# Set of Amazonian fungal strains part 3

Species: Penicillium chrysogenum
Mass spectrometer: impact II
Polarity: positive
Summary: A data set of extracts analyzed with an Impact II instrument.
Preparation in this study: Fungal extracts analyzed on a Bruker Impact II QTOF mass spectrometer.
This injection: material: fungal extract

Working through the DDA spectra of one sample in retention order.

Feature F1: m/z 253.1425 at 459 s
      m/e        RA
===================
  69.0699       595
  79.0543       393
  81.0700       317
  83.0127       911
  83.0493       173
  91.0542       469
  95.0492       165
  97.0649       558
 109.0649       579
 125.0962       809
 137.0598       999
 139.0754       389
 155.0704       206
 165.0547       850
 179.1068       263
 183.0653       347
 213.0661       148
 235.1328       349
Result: Composition C14H21O4+; not identified further. (p = 1.00).
Peak assignments: 69.0699 C5H9+ | 79.0543 C6H7+ | 81.0700 C6H9+ | 83.0127 C4H3O2+ | 83.0493 C5H7O+ | 91.0542 C7H7+ | 95.0492 C6H7O+ | 97.0649 C6H9O+ | 109.0649 C7H9O+ | 125.0962 C8H13O+ | 137.0598 C8H9O2+ | 139.0754 C8H11O2+ | 155.0704 C8H11O3+ loss of C6H10O | 165.0547 C9H9O3+ loss of C5H12O | 179.1068 C11H15O2+ loss of C3H6O2 | 183.0653 C9H11O4+ loss of C5H10 | 235.1328 C14H19O3+ loss of H2O

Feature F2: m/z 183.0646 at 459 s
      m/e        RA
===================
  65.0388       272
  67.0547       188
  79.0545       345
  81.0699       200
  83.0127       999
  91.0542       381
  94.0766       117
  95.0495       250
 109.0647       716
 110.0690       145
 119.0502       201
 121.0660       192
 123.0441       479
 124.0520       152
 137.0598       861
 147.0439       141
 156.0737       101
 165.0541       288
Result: Composition C9H11O4+; not identified further. (p = 1.00) Co-elutes with F1, which gives this ion as a fragment: possibly formed in the source.
Peak assignments: 65.0388 C5H5+ | 67.0547 C5H7+ | 79.0545 C6H7+ | 81.0699 C6H9+ | 83.0127 C4H3O2+ | 91.0542 C7H7+ loss of C2H4O4 | 95.0495 C6H7O+ loss of C3H4O3 | 109.0647 C7H9O+ loss of C2H2O3 | 119.0502 C8H7O+ loss of CH2O2 + H2O | 123.0441 C7H7O2+ loss of C2H4O2 | 124.0520 C7H8O2+• | 137.0598 C8H9O2+ loss of CH2O2 | 147.0439 C9H7O2+ loss of 2 H2O | 165.0541 C9H9O3+ loss of H2O

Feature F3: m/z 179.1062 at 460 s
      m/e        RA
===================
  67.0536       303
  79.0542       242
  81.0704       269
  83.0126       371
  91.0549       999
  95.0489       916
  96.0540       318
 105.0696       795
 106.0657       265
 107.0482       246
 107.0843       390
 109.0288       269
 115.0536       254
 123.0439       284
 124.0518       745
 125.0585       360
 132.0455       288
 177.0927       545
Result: Composition C11H15O2+; not identified further. (p = 1.00).
Peak assignments: 67.0536 C5H7+ | 79.0542 C6H7+ | 81.0704 C6H9+ loss of C5H6O2 | 83.0126 C4H3O2+ loss of C7H12 | 91.0549 C7H7+ loss of C4H8O2 | 95.0489 C6H7O+ loss of C5H8O | 105.0696 C8H9+ loss of C3H6O2 | 109.0288 C6H5O2+ loss of C5H10 | 115.0536 C9H7+ loss of C2H8O2 | 123.0439 C7H7O2+ loss of C4H8 | 124.0518 C7H8O2+•
